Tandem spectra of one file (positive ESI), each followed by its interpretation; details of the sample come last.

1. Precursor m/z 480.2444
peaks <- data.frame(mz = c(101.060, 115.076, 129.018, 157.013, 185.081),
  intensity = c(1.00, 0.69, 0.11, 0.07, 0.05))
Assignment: Ion C21H38NO11+, likely [M+NH4]+ of C21H34O11; structure open. Class: Carboxylic acids and derivatives. Eluted at 9.3 min.
Fragment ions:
- 101.060 C5H9O2+
- 115.076 C6H11O2+
- 129.018 C5H5O4+
- 157.013 C6H5O5+
- 185.081 C9H13O4+

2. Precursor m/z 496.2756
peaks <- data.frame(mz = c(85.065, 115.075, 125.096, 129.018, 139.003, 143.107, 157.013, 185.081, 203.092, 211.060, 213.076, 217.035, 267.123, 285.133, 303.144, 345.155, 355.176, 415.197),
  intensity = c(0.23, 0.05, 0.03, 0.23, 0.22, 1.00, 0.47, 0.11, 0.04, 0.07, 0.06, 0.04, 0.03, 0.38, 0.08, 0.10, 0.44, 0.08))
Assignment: Ion C22H42NO11+, likely [M+NH4]+ of C22H38O11; structure open. Class: Carboxylic acids and derivatives. Eluted at 9.3 min.
Fragment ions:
- 85.065 C5H9O+
- 115.075 C6H11O2+
- 129.018 C5H5O4+
- 143.107 C8H15O2+
- 157.013 C6H5O5+
- 185.081 C9H13O4+
- 211.060 C10H11O5+
- 213.076 C10H13O5+
- 217.035 C8H9O7+
- 303.144 C14H23O7+
- 415.197 C20H31O9+ (C2H11NO2 lost)

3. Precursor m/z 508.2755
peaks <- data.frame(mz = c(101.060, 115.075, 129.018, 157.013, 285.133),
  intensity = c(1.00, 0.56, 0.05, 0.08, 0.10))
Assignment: Ion C23H42NO11+, likely [M+NH4]+ of C23H38O11; structure open. Eluted at 9.1 min.
Fragment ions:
- 101.060 C5H9O2+
- 115.075 C6H11O2+
- 129.018 C5H5O4+
- 157.013 C6H5O5+
- 285.133 C14H21O6+

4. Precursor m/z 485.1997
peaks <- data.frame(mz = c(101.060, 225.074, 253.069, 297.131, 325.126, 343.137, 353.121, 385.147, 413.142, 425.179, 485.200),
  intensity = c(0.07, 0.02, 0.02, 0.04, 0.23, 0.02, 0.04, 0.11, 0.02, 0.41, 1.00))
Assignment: Ion C21H34NaO11+, likely [M+Na]+ of C21H34O11; structure open. Class: Carboxylic acids and derivatives. Eluted at 9.2 min.
Fragment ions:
- 101.060 C5H9O2+
- 225.074 C9H14NaO5+
- 253.069 C10H14NaO6+
- 297.131 C13H22NaO6+
- 325.126 C14H22NaO7+
- 353.121 C15H22NaO8+
- 385.147 C16H26NaO9+
- 413.142 C17H26NaO10+ (C4H8O lost)
- 425.179 C19H30NaO9+ (C2H4O2 lost)
- 485.200 C21H34NaO11+ precursor

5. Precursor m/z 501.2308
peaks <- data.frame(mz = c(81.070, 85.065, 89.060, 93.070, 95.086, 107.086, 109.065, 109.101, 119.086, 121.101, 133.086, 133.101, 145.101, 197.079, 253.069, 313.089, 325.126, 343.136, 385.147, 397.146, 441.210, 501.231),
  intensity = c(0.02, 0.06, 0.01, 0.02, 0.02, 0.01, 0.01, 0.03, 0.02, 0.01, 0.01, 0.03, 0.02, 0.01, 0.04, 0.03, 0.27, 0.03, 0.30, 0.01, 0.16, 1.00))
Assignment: Ion C22H38NaO11+, likely [M+Na]+ of C22H38O11; structure open. Eluted at 9.2 min.
Fragment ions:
- 81.070 C6H9+
- 85.065 C5H9O+
- 89.060 C4H9O2+
- 93.070 C7H9+
- 95.086 C7H11+
- 109.101 C8H13+
- 119.086 C9H11+
- 121.101 C9H13+
- 133.086 C6H13O3+
- 133.101 C10H13+
- 145.101 C11H13+
- 253.069 C10H14NaO6+
- 313.089 C12H18NaO8+
- 325.126 C14H22NaO7+
- 343.136 C14H24NaO8+
- 385.147 C16H26NaO9+
- 397.146 C17H26NaO9+
- 441.210 C20H34NaO9+ (C2H4O2 lost)
- 501.231 C22H38NaO11+ precursor

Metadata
Organism listed for the study: Coral reef
Study design: Exudates released by coral reef primary producers (two corals and three algal types) from Mo'orea were profiled by untargeted LC-MS/MS in incubation experiments. The design compares producer incubations with control seawater aquaria, in day and night incubations.
Sample: material: seawater exudate (dissolved organic matter); setting: coral reef, Mo'orea (mesocosm incubation)
Project: IIN - Coral Reef Metabolites Moorea
